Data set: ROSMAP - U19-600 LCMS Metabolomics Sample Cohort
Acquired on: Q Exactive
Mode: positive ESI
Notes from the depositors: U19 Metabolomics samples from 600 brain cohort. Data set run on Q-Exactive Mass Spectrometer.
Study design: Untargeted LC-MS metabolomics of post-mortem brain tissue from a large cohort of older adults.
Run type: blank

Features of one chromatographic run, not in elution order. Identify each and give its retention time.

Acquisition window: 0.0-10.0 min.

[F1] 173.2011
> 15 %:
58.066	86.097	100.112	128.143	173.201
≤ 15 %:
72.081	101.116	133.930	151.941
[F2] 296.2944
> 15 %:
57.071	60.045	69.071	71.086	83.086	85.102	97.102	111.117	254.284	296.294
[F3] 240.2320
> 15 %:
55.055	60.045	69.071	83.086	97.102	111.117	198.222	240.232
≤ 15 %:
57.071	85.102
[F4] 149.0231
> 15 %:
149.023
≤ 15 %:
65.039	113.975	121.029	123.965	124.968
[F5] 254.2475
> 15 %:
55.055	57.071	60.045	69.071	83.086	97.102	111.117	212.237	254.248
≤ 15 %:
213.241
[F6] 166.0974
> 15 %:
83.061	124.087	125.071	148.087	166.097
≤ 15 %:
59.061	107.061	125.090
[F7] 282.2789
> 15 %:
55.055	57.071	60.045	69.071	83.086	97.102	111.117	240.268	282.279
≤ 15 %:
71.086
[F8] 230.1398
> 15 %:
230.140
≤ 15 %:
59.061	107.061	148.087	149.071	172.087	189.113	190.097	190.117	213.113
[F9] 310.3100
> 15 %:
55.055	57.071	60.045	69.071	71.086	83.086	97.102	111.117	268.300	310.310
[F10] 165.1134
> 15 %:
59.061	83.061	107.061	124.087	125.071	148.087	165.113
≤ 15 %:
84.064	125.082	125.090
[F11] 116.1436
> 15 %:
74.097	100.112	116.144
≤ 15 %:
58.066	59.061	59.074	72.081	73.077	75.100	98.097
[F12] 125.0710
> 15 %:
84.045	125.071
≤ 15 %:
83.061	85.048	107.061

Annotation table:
F1 (173.2011): Ion C10H25N2+, likely [M+H]+ of C10H24N2; structure open. RT 8.3 min.
Chance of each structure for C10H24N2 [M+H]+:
- 1-N,1-N,3-N-triethylbutane-1,3-diamine, CCNC(C)CCN(CC)CC, p=11%
- other, p=89%
Fragment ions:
- 58.066 = C3H8N+
- 72.081 = C4H10N+
- 86.097 = C5H12N+ loss of C5H13N
- 100.112 = C6H14N+ loss of C4H11N
- 128.143 = C8H18N+ loss of C2H7N
- 173.201 = C10H25N2+ (precursor)
F2 (296.2944): Ion formula C19H38NO+; adduct and structure open. RT 8.3 min.
Fragment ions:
- 57.071 = C4H9+
- 60.045 = C2H6NO+
- 69.071 = C5H9+
- 71.086 = C5H11+
- 83.086 = C6H11+
- 85.102 = C6H13+
- 97.102 = C7H13+
- 111.117 = C8H15+
- 254.284 = C17H36N+ loss of C2H2O
- 296.294 = C19H38NO+ (precursor)
F3 (240.2320): Ion formula C15H30NO+; adduct and structure open. (p = 1.00). RT 8.2 min.
Fragment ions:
- 55.055 = C4H7+
- 57.071 = C4H9+
- 60.045 = C2H6NO+
- 69.071 = C5H9+
- 83.086 = C6H11+
- 85.102 = C6H13+
- 97.102 = C7H13+
- 111.117 = C8H15+
- 198.222 = C13H28N+ loss of C2H2O
- 240.232 = C15H30NO+ (precursor)
F4 (149.0231): Ion formula C8H5O3+; adduct and structure open. Possibly formed in the source. RT 7.5 min.
Fragment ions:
- 65.039 = C5H5+ loss of C3O3
- 121.029 = C7H5O2+ loss of CO
- 149.023 = C8H5O3+ (precursor)
F5 (254.2475): Ion formula C16H32NO+; adduct and structure open. RT 8.2 min.
Fragment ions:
- 55.055 = C4H7+
- 57.071 = C4H9+
- 60.045 = C2H6NO+
- 69.071 = C5H9+
- 83.086 = C6H11+
- 97.102 = C7H13+
- 111.117 = C8H15+
- 212.237 = C14H30N+ loss of C2H2O
- 254.248 = C16H32NO+ (precursor)
F6 (166.0974): Ion C8H12N3O+, likely [M+H]+ of C8H11N3O; structure open. RT 8.2 min.
Chance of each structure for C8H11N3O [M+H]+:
- N-(2,5-dimethylpyrimidin-4-yl)acetamide, CC(=O)Nc1nc(C)ncc1C (in silico), p=9%
- CC(=O)Nc1cnc(C)nc1C (in silico), p=4%
- CC(=O)Nc1nc(C)cnc1C (in silico), p=4%
- other, p=83%
Fragment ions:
- 59.061 = C2H7N2+
- 83.061 = C4H7N2+ loss of C4H5NO
- 107.061 = C6H7N2+ loss of C2H5NO
- 124.087 = C6H10N3+ loss of C2H2O
- 125.071 = C6H9N2O+ loss of C2H3N
- 148.087 = C8H10N3+ loss of H2O
- 166.097 = C8H12N3O+ (precursor)
F7 (282.2789): Ion formula C18H36NO+; adduct and structure open. RT 8.2 min.
Chance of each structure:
- N-[(E)-hexadec-2-enyl]acetamide, CCCCCCCCCCCCCC=CCNC(C)=O as [M+H]+, p=26%
- N-[(2S,3R)-3-hydroxyhexadecan-2-yl]acetamide, CCCCCCCCCCCCCC(O)C(C)NC(C)=O as [M+H-H2O]+, p=8%
- other, p=66%
Fragment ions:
- 55.055 = C4H7+
- 57.071 = C4H9+
- 60.045 = C2H6NO+
- 69.071 = C5H9+
- 71.086 = C5H11+
- 83.086 = C6H11+
- 97.102 = C7H13+
- 111.117 = C8H15+
- 240.268 = C16H34N+ loss of C2H2O
- 282.279 = C18H36NO+ (precursor)
F8 (230.1398): Ion formula C12H16N5+; adduct and structure open. RT 8.2 min.
Fragment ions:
- 59.061 = C2H7N2+
- 107.061 = C6H7N2+
- 148.087 = C8H10N3+ loss of C4H6N2
- 149.071 = C6H7N5+•
- 172.087 = C10H10N3+ loss of C2H6N2
- 189.113 = C10H13N4+ loss of C2H3N
- 213.113 = C12H13N4+ loss of NH3
- 230.140 = C12H16N5+ (precursor)
F9 (310.3100): Ion formula C20H40NO+; adduct and structure open. (p = 1.00). RT 8.3 min.
Chance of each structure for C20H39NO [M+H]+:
- N-[(Z)-octadec-9-enyl]acetamide, CCCCCCCCC=CCCCCCCCCNC(C)=O, p=30%
- other, p=70%
Fragment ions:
- 55.055 = C4H7+
- 57.071 = C4H9+
- 60.045 = C2H6NO+
- 69.071 = C5H9+
- 71.086 = C5H11+
- 83.086 = C6H11+
- 97.102 = C7H13+
- 111.117 = C8H15+
- 268.300 = C18H38N+ loss of C2H2O
- 310.310 = C20H40NO+ (precursor)
F10 (165.1134): Ion formula C8H13N4+; adduct and structure open. RT 8.2 min.
Fragment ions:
- 59.061 = C2H7N2+
- 83.061 = C4H7N2+ loss of C4H6N2
- 107.061 = C6H7N2+ loss of C2H6N2
- 124.087 = C6H10N3+ loss of C2H3N
- 125.082 = C5H9N4+ loss of C3H4
- 148.087 = C8H10N3+ loss of NH3
- 165.113 = C8H13N4+ (precursor)
F11 (116.1436): Ion formula C7H18N+; adduct and structure open. Likely class: Organonitrogen compounds. RT 8.2 min.
Chance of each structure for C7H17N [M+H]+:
- Tuaminoheptane, CCCCCC(C)N, p=6%
- CCCN(CC)CC, p=4%
- other, p=90%
Fragment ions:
- 58.066 = C3H8N+ loss of C4H10
- 72.081 = C4H10N+ loss of C3H8
- 74.097 = C4H12N+ loss of C3H6
- 100.112 = C6H14N+ loss of CH4
- 116.144 = C7H18N+ (precursor)
F12 (125.0710): Ion formula C6H9N2O+; adduct and structure open. RT 7.6 min.
Fragment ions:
- 83.061 = C4H7N2+ loss of C2H2O
- 84.045 = C4H6NO+ loss of C2H3N
- 107.061 = C6H7N2+ loss of H2O
- 125.071 = C6H9N2O+ (precursor)
